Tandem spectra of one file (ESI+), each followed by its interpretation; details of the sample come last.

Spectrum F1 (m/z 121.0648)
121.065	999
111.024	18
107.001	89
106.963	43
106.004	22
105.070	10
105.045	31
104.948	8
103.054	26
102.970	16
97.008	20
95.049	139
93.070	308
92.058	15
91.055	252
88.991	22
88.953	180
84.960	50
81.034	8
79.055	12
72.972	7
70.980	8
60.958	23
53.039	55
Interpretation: Ion formula C8H9O+; adduct and structure open. Estimated probability 0.98. RT = 23.0 min.
Peak formulas, by exact mass: 121.065 C8H9O+ (precursor) | 103.054 C8H7+ (H2O lost) | 95.049 C6H7O+ (C2H2 lost) | 93.070 C7H9+ (CO lost) | 91.055 C7H7+ (CH2O lost) | 53.039 C4H5+ (C4H4O lost)

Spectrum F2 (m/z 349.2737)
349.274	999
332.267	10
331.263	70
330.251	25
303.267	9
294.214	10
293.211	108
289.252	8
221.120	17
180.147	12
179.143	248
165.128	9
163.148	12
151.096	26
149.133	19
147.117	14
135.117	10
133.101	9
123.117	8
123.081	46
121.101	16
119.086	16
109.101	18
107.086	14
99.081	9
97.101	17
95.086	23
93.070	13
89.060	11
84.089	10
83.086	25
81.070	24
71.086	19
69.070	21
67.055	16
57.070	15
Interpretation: Ion formula C22H37O3+; adduct and structure open. Estimated probability 0.99. RT = 22.9 min.
Peak formulas, by exact mass: 349.274 C22H37O3+ (precursor) | 331.263 C22H35O2+ (H2O lost) | 293.211 C18H29O3+ (C4H8 lost) | 179.143 C12H19O+ (C10H18O2 lost) | 163.148 C12H19+ (C10H18O3 lost) | 149.133 C11H17+ | 147.117 C11H15+ | 135.117 C10H15+ | 123.081 C8H11O+ | 121.101 C9H13+ | 119.086 C9H11+ | 109.101 C8H13+ | 107.086 C8H11+ | 97.101 C7H13+ | 95.086 C7H11+ | 93.070 C7H9+ | 83.086 C6H11+ | 81.070 C6H9+ | 71.086 C5H11+ | 69.070 C5H9+ | 67.055 C5H7+ | 57.070 C4H9+

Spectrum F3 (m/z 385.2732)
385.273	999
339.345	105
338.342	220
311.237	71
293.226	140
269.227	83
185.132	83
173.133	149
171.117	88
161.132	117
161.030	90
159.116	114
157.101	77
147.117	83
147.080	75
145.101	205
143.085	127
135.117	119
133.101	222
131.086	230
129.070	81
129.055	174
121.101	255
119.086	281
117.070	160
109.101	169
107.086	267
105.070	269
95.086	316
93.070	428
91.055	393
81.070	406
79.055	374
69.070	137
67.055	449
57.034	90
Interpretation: Ion formula C25H37O3+; adduct and structure open. Estimated probability 0.99. RT = 22.9 min.
Peak formulas, by exact mass: 385.273 C25H37O3+ (precursor) | 311.237 C22H31O+ (C3H6O2 lost) | 293.226 C22H29+ (C3H8O3 lost) | 269.227 C20H29+ (C5H8O3 lost) | 185.132 C14H17+ | 173.133 C13H17+ | 171.117 C13H15+ | 161.132 C12H17+ | 159.116 C12H15+ | 157.101 C12H13+ | 147.117 C11H15+ | 147.080 C10H11O+ | 145.101 C11H13+ | 143.085 C11H11+ | 135.117 C10H15+ | 133.101 C10H13+ | 131.086 C10H11+ | 129.070 C10H9+ | 129.055 C6H9O3+ | 121.101 C9H13+ | 119.086 C9H11+ | 117.070 C9H9+ | 109.101 C8H13+ | 107.086 C8H11+ | 105.070 C8H9+ | 95.086 C7H11+ | 93.070 C7H9+ | 91.055 C7H7+ | 81.070 C6H9+ | 79.055 C6H7+ | 69.070 C5H9+ | 67.055 C5H7+ | 57.034 C3H5O+

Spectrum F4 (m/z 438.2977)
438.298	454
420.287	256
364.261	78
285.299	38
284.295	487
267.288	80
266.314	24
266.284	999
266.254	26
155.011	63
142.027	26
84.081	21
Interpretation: LPE O-16:1, C21H44NO6P, [M+H]+ (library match). Belongs to ether lysophosphatidylethanolamine. RT = 23.2 min.
Peak formulas, by exact mass: 438.298 C21H45NO6P+ (precursor) | 420.287 C21H43NO5P+ (H2O lost) | 364.261 C18H39NO4P+ (C3H6O2 lost) | 284.295 C18H38NO+ (C3H7O5P lost) | 266.284 C18H36N+ (C3H9O6P lost) | 155.011 C3H8O5P+ | 142.027 C2H9NO4P+ | 84.081 C5H10N+

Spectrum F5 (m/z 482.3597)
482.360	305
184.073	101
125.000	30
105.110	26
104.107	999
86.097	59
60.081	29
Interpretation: C24H52NO6P, seen as [M+H]+: LPC O-16:0. Compound class: ether lysophosphatidylcholine. RT = 23.2 min.
Peak formulas, by exact mass: 482.360 C24H53NO6P+ (precursor) | 184.073 C5H15NO4P+ | 125.000 C2H6O4P+ | 104.107 C5H14NO+ | 86.097 C5H12N+ | 60.081 C3H10N+

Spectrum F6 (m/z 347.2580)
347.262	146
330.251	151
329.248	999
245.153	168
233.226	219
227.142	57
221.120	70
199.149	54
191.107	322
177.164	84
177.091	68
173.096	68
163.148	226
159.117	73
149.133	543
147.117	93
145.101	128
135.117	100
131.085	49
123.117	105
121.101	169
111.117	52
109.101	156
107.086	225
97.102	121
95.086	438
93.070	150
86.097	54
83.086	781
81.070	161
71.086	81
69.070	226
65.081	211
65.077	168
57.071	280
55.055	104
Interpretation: Likely formula C22H34O3 ([M+H]+, ion C22H35O3+). Estimated probability 0.82. RT = 22.9 min.
Peak formulas, by exact mass: 347.262 C22H35O3+ (precursor) | 329.248 C22H33O2+ (H2O lost) | 245.153 C16H21O2+ (C6H14O lost) | 233.226 C17H29+ (C5H6O3 lost) | 199.149 C15H19+ (C7H16O3 lost) | 191.107 C12H15O2+ (C10H20O lost) | 177.164 C13H21+ (C9H14O3 lost) | 177.091 C11H13O2+ (C11H22O lost) | 173.096 C12H13O+ (C10H22O2 lost) | 163.148 C12H19+ (C10H16O3 lost) | 159.117 C12H15+ (C10H20O3 lost) | 149.133 C11H17+ (C11H18O3 lost) | 147.117 C11H15+ | 145.101 C11H13+ | 135.117 C10H15+ | 131.085 C10H11+ | 123.117 C9H15+ | 121.101 C9H13+ | 111.117 C8H15+ | 109.101 C8H13+ | 107.086 C8H11+ | 97.102 C7H13+ | 95.086 C7H11+ | 93.070 C7H9+ | 83.086 C6H11+ | 81.070 C6H9+ | 71.086 C5H11+ | 69.070 C5H9+ | 57.071 C4H9+ | 55.055 C4H7+
Ranked candidates for C22H34O3 [M+H]+: Demethylincisterol A4, CCC(C=CC(C)C1CCC2C3=CC(=O)OC3(O)CCC21C)C(C)C (45%) | Demethylincisterol A5, CC(=CC(C)C1CCC2C3=CC(=O)OC3(O)CCC21C)C(C)C(C)C (9%) | Volemolide, COC12CCC3(C)C(CCC3C(C)C=CC(C)C(C)C)C1=CC(=O)O2 (5%) | something else (41%)

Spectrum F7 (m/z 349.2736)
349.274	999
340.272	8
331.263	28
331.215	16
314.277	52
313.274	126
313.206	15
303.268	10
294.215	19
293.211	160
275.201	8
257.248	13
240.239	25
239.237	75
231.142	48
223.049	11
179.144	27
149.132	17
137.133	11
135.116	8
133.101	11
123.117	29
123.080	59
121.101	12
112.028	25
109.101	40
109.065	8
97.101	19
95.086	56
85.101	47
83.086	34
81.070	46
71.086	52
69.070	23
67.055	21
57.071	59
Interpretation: Ion formula C22H37O3+; adduct and structure open. Estimated probability 0.99. RT = 23.4 min.
Peak formulas, by exact mass: 349.274 C22H37O3+ (precursor) | 331.263 C22H35O2+ (H2O lost) | 303.268 C21H35O+ (CH2O2 lost) | 293.211 C18H29O3+ (C4H8 lost) | 275.201 C18H27O2+ (C4H10O lost) | 257.248 C16H33O2+ (C6H4O lost) | 239.237 C16H31O+ (C6H6O2 lost) | 179.144 C12H19O+ (C10H18O2 lost) | 149.132 C11H17+ | 137.133 C10H17+ | 133.101 C10H13+ | 123.117 C9H15+ | 123.080 C8H11O+ | 121.101 C9H13+ | 109.101 C8H13+ | 109.065 C7H9O+ | 97.101 C7H13+ | 95.086 C7H11+ | 85.101 C6H13+ | 83.086 C6H11+ | 81.070 C6H9+ | 71.086 C5H11+ | 69.070 C5H9+ | 67.055 C5H7+ | 57.071 C4H9+

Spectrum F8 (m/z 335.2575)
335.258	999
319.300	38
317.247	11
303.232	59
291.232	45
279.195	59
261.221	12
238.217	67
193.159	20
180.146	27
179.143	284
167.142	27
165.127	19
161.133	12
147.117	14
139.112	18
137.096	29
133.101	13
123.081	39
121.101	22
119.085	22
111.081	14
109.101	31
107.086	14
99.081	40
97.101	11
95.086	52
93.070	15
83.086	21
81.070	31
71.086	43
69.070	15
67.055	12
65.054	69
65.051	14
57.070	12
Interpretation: Ion formula C21H35O3+; adduct and structure open. Estimated probability 0.99. RT = 23.2 min.
Peak formulas, by exact mass: 335.258 C21H35O3+ (precursor) | 303.232 C20H31O2+ (CH4O lost) | 291.232 C19H31O2+ (C2H4O lost) | 279.195 C17H27O3+ (C4H8 lost) | 261.221 C18H29O+ (C3H6O2 lost) | 193.159 C13H21O+ (C8H14O2 lost) | 179.143 C12H19O+ (C9H16O2 lost) | 167.142 C11H19O+ (C10H16O2 lost) | 165.127 C11H17O+ (C10H18O2 lost) | 161.133 C12H17+ (C9H18O3 lost) | 147.117 C11H15+ (C10H20O3 lost) | 139.112 C9H15O+ (C12H20O2 lost) | 137.096 C9H13O+ (C12H22O2 lost) | 133.101 C10H13+ | 123.081 C8H11O+ | 121.101 C9H13+ | 119.085 C9H11+ | 111.081 C7H11O+ | 109.101 C8H13+ | 107.086 C8H11+ | 99.081 C6H11O+ | 95.086 C7H11+ | 93.070 C7H9+ | 83.086 C6H11+ | 81.070 C6H9+ | 71.086 C5H11+ | 69.070 C5H9+ | 67.055 C5H7+ | 57.070 C4H9+

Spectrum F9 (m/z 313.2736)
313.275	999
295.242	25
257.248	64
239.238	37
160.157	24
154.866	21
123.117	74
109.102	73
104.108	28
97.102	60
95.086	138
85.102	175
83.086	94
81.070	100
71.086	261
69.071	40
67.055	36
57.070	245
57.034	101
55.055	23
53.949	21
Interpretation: Ion formula C19H37O3+; adduct and structure open. Class: Glycerolipids. Estimated probability 1.00. RT = 23.2 min.
Peak formulas, by exact mass: 313.275 C19H37O3+ (precursor) | 257.248 C16H33O2+ (C3H4O lost) | 239.238 C16H31O+ (C3H6O2 lost) | 123.117 C9H15+ (C10H22O3 lost) | 109.102 C8H13+ | 97.102 C7H13+ | 95.086 C7H11+ | 85.102 C6H13+ | 83.086 C6H11+ | 81.070 C6H9+ | 71.086 C5H11+ | 69.071 C5H9+ | 67.055 C5H7+ | 57.070 C4H9+ | 57.034 C3H5O+ | 55.055 C4H7+

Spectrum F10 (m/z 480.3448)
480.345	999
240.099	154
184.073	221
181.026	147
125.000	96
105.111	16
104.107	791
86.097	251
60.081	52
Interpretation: Ion formula C24H51NO6P+; adduct and structure open. Class: Glycerophospholipids. Estimated probability 1.00. RT = 23.0 min.
Peak formulas, by exact mass: 480.345 C24H51NO6P+ (precursor) | 240.099 C8H19NO5P+ | 184.073 C5H15NO4P+ | 181.026 C5H10O5P+ | 125.000 C2H6O4P+ | 104.107 C5H14NO+ | 86.097 C5H12N+ | 60.081 C3H10N+

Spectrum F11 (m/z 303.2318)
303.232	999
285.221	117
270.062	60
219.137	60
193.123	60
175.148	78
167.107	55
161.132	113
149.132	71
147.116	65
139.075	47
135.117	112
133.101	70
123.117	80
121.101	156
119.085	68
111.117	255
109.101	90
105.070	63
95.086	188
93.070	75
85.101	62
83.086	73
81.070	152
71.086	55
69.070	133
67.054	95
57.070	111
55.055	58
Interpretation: Ion formula C20H31O2+; adduct and structure open. Estimated probability 1.00. RT = 23.1 min.
Peak formulas, by exact mass: 303.232 C20H31O2+ (precursor) | 285.221 C20H29O+ (H2O lost) | 193.123 C12H17O2+ (C8H14 lost) | 175.148 C13H19+ (C7H12O2 lost) | 167.107 C10H15O2+ (C10H16 lost) | 161.132 C12H17+ (C8H14O2 lost) | 149.132 C11H17+ (C9H14O2 lost) | 147.116 C11H15+ (C9H16O2 lost) | 139.075 C8H11O2+ (C12H20 lost) | 135.117 C10H15+ (C10H16O2 lost) | 133.101 C10H13+ (C10H18O2 lost) | 123.117 C9H15+ (C11H16O2 lost) | 121.101 C9H13+ (C11H18O2 lost) | 119.085 C9H11+ (C11H20O2 lost) | 111.117 C8H15+ (C12H16O2 lost) | 109.101 C8H13+ (C12H18O2 lost) | 105.070 C8H9+ (C12H22O2 lost) | 95.086 C7H11+ | 93.070 C7H9+ | 85.101 C6H13+ | 83.086 C6H11+ | 81.070 C6H9+ | 71.086 C5H11+ | 69.070 C5H9+ | 67.054 C5H7+ | 57.070 C4H9+ | 55.055 C4H7+
Ranked candidates for C20H30O2 [M+H]+: (5xi,9xi,13alpha)-Pimara-7,15-dien-18-oic acid, C=CC1(C)CCC2C(=CCC3C(C)(C(=O)O)CCCC23C)C1 (43%) | something else (57%)

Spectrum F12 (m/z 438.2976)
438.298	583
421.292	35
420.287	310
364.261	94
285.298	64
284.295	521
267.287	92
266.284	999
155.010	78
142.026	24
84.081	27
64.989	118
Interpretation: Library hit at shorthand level: LPE O-16:1 | C21H44NO6P | [M+H]+. (ether lysophosphatidylethanolamine). RT = 23.3 min.
Peak formulas, by exact mass: 438.298 C21H45NO6P+ (precursor) | 420.287 C21H43NO5P+ (H2O lost) | 364.261 C18H39NO4P+ (C3H6O2 lost) | 284.295 C18H38NO+ (C3H7O5P lost) | 266.284 C18H36N+ (C3H9O6P lost) | 155.010 C3H8O5P+ | 142.026 C2H9NO4P+ | 84.081 C5H10N+

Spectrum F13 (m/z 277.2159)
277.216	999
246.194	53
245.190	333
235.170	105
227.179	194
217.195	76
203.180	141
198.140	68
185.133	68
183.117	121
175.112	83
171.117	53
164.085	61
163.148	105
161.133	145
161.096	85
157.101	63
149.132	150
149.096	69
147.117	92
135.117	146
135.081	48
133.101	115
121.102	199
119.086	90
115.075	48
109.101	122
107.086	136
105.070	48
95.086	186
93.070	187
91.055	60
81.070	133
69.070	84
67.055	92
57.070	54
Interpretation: Ion formula C18H29O2+; adduct and structure open. Estimated probability 1.00. RT = 23.1 min.
Peak formulas, by exact mass: 277.216 C18H29O2+ (precursor) | 245.190 C17H25O+ (CH4O lost) | 235.170 C15H23O2+ (C3H6 lost) | 227.179 C17H23+ (CH6O2 lost) | 217.195 C16H25+ (C2H4O2 lost) | 203.180 C15H23+ (C3H6O2 lost) | 198.140 C15H18+• | 175.112 C12H15O+ (C6H14O lost) | 163.148 C12H19+ (C6H10O2 lost) | 161.133 C12H17+ (C6H12O2 lost) | 161.096 C11H13O+ (C7H16O lost) | 149.132 C11H17+ (C7H12O2 lost) | 149.096 C10H13O+ (C8H16O lost) | 147.117 C11H15+ (C7H14O2 lost) | 135.117 C10H15+ (C8H14O2 lost) | 135.081 C9H11O+ (C9H18O lost) | 133.101 C10H13+ (C8H16O2 lost) | 121.102 C9H13+ (C9H16O2 lost) | 119.086 C9H11+ (C9H18O2 lost) | 115.075 C6H11O2+ (C12H18 lost) | 109.101 C8H13+ (C10H16O2 lost) | 107.086 C8H11+ (C10H18O2 lost) | 105.070 C8H9+ (C10H20O2 lost) | 95.086 C7H11+ (C11H18O2 lost) | 93.070 C7H9+ (C11H20O2 lost) | 91.055 C7H7+ (C11H22O2 lost) | 81.070 C6H9+ (C12H20O2 lost) | 69.070 C5H9+ | 67.055 C5H7+ | 57.070 C4H9+

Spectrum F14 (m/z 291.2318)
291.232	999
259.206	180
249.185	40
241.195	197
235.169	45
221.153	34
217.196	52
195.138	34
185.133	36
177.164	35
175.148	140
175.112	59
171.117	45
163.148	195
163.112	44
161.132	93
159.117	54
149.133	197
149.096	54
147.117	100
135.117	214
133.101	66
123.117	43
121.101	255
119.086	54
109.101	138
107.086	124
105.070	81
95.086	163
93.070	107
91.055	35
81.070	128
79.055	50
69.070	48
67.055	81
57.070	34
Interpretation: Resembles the [M+H-H2O]+ spectrum of FA 18:3;O (m/z 277.2162); the precursor differs by +CH2. Ion formula C19H31O2+. Suggests one more CH2 (methylated form or homolog). Treat the relationship as a lead only. RT = 23.4 min.
Peak formulas, by exact mass: 291.232 C19H31O2+ (precursor) | 259.206 C18H27O+ (CH4O lost) | 241.195 C18H25+ (CH6O2 lost) | 235.169 C15H23O2+ (C4H8 lost) | 221.153 C14H21O2+ (C5H10 lost) | 217.196 C16H25+ (C3H6O2 lost) | 195.138 C12H19O2+ (C7H12 lost) | 177.164 C13H21+ (C6H10O2 lost) | 175.148 C13H19+ (C6H12O2 lost) | 175.112 C12H15O+ (C7H16O lost) | 163.148 C12H19+ (C7H12O2 lost) | 163.112 C11H15O+ (C8H16O lost) | 161.132 C12H17+ (C7H14O2 lost) | 159.117 C12H15+ (C7H16O2 lost) | 149.133 C11H17+ (C8H14O2 lost) | 149.096 C10H13O+ (C9H18O lost) | 147.117 C11H15+ (C8H16O2 lost) | 135.117 C10H15+ (C9H16O2 lost) | 133.101 C10H13+ (C9H18O2 lost) | 123.117 C9H15+ (C10H16O2 lost) | 121.101 C9H13+ (C10H18O2 lost) | 119.086 C9H11+ (C10H20O2 lost) | 109.101 C8H13+ (C11H18O2 lost) | 107.086 C8H11+ (C11H20O2 lost) | 105.070 C8H9+ (C11H22O2 lost) | 95.086 C7H11+ (C12H20O2 lost) | 93.070 C7H9+ (C12H22O2 lost) | 91.055 C7H7+ | 81.070 C6H9+ | 79.055 C6H7+

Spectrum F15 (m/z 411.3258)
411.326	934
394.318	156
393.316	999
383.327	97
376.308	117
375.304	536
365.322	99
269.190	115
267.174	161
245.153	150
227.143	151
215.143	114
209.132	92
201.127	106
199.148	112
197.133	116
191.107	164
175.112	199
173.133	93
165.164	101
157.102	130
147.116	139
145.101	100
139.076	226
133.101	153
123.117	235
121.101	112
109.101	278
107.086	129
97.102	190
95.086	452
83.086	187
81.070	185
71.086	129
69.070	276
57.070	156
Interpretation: Ion formula C28H43O2+; adduct and structure open. Class: Steroids and steroid derivatives. Estimated probability 0.98. RT = 23.3 min.
Peak formulas, by exact mass: 411.326 C28H43O2+ (precursor) | 393.316 C28H41O+ (H2O lost) | 375.304 C28H39+ (2 H2O lost) | 365.322 C27H41+ (CH2O2 lost) | 269.190 C19H25O+ (C9H18O lost) | 267.174 C19H23O+ (C9H20O lost) | 227.143 C16H19O+ (C12H24O lost) | 215.143 C15H19O+ (C13H24O lost) | 209.132 C16H17+ | 201.127 C14H17O+ | 199.148 C15H19+ | 197.133 C15H17+ | 191.107 C12H15O2+ | 175.112 C12H15O+ | 173.133 C13H17+ | 165.164 C12H21+ | 157.102 C12H13+ | 147.116 C11H15+ | 145.101 C11H13+ | 139.076 C8H11O2+ | 133.101 C10H13+ | 123.117 C9H15+ | 121.101 C9H13+ | 109.101 C8H13+ | 107.086 C8H11+ | 97.102 C7H13+ | 95.086 C7H11+ | 83.086 C6H11+ | 81.070 C6H9+ | 71.086 C5H11+ | 69.070 C5H9+ | 57.070 C4H9+

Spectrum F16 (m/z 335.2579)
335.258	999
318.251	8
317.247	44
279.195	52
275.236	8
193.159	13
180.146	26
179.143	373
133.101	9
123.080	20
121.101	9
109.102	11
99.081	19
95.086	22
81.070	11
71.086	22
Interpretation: Ion formula C21H35O3+; adduct and structure open. Estimated probability 1.00. RT = 22.8 min.
Peak formulas, by exact mass: 335.258 C21H35O3+ (precursor) | 317.247 C21H33O2+ (H2O lost) | 279.195 C17H27O3+ (C4H8 lost) | 179.143 C12H19O+ (C9H16O2 lost) | 123.080 C8H11O+ | 99.081 C6H11O+ | 95.086 C7H11+ | 71.086 C5H11+

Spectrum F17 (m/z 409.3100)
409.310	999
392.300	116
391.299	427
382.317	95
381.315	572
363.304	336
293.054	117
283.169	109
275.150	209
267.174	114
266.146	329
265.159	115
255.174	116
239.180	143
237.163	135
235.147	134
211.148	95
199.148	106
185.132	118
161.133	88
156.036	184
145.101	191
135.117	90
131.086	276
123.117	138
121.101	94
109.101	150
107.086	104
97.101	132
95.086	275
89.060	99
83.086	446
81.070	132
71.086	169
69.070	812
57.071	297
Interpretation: Ion formula C28H41O2+; adduct and structure open. Estimated probability 0.98. RT = 22.8 min.
Peak formulas, by exact mass: 409.310 C28H41O2+ (precursor) | 381.315 C27H41O+ (CO lost) | 283.169 C19H23O2+ (C9H18 lost) | 267.174 C19H23O+ (C9H18O lost) | 265.159 C19H21O+ (C9H20O lost) | 239.180 C18H23+ (C10H18O2 lost) | 211.148 C16H19+ (C12H22O2 lost) | 199.148 C15H19+ | 185.132 C14H17+ | 161.133 C12H17+ | 145.101 C11H13+ | 135.117 C10H15+ | 131.086 C10H11+ | 123.117 C9H15+ | 121.101 C9H13+ | 109.101 C8H13+ | 107.086 C8H11+ | 97.101 C7H13+ | 95.086 C7H11+ | 83.086 C6H11+ | 81.070 C6H9+ | 71.086 C5H11+ | 69.070 C5H9+ | 57.071 C4H9+

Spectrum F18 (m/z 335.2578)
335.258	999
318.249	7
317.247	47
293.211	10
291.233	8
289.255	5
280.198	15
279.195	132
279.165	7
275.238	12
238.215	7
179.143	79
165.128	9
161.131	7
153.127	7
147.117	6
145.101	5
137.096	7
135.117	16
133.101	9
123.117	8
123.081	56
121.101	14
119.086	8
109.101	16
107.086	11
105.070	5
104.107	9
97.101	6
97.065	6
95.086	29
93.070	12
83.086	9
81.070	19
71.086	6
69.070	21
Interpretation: Ion formula C21H35O3+; adduct and structure open. Estimated probability 0.99. RT = 22.9 min.
Peak formulas, by exact mass: 335.258 C21H35O3+ (precursor) | 317.247 C21H33O2+ (H2O lost) | 293.211 C18H29O3+ (C3H6 lost) | 291.233 C19H31O2+ (C2H4O lost) | 279.195 C17H27O3+ (C4H8 lost) | 275.238 C19H31O+ (C2H4O2 lost) | 179.143 C12H19O+ (C9H16O2 lost) | 165.128 C11H17O+ (C10H18O2 lost) | 153.127 C10H17O+ (C11H18O2 lost) | 147.117 C11H15+ (C10H20O3 lost) | 137.096 C9H13O+ (C12H22O2 lost) | 135.117 C10H15+ | 133.101 C10H13+ | 123.117 C9H15+ | 123.081 C8H11O+ | 121.101 C9H13+ | 119.086 C9H11+ | 109.101 C8H13+ | 107.086 C8H11+ | 105.070 C8H9+ | 97.101 C7H13+ | 97.065 C6H9O+ | 95.086 C7H11+ | 93.070 C7H9+ | 83.086 C6H11+ | 81.070 C6H9+ | 71.086 C5H11+ | 69.070 C5H9+

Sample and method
Species: Pavona decussata
Instrument: ThermoTM Q-ExactiveTM mass spectrometer
Preparation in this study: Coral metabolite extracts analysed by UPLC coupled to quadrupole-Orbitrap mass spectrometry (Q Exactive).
Material: coral
Project: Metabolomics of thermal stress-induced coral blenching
